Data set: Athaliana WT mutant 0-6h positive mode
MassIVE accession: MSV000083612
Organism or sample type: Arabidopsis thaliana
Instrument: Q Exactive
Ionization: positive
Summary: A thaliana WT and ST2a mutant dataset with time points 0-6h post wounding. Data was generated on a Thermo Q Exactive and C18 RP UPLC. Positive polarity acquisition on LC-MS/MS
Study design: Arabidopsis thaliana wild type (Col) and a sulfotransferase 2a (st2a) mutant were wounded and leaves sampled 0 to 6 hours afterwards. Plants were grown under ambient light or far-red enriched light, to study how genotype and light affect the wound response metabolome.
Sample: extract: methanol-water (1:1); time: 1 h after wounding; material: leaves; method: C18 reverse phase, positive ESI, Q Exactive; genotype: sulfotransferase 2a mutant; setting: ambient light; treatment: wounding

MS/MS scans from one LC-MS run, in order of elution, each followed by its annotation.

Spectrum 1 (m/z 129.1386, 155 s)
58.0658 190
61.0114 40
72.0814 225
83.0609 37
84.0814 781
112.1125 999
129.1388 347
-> Likely formula C7H16N2 ([M+H]+, ion C7H17N2+). Likely class: Organonitrogen compounds.
Possible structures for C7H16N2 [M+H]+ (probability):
  3-pyrrolidin-1-ylpropan-1-amine, NCCCN1CCCC1 0.12
  not listed 0.88
Peak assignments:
  58.0658: C3H8N+ (loss of C4H9N)
  72.0814: C4H10N+ (loss of C3H7N)
  84.0814: C5H10N+ (loss of C2H7N)
  112.1125: C7H14N+ (loss of NH3)
  129.1388: precursor

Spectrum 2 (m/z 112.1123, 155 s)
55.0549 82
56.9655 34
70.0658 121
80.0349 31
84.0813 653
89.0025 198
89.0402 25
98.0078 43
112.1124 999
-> The ion is C7H14N+. May be an in-source fragment.
Peak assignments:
  55.0549: C4H7+ (loss of C3H7N)
  70.0658: C4H8N+ (loss of C3H6)
  84.0813: C5H10N+ (loss of C2H4)
  112.1124: precursor

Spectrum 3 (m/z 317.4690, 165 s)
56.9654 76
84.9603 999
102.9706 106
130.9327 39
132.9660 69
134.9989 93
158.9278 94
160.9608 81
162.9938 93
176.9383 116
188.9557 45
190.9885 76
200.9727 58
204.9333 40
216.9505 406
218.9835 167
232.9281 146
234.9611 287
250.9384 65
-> Unknown.
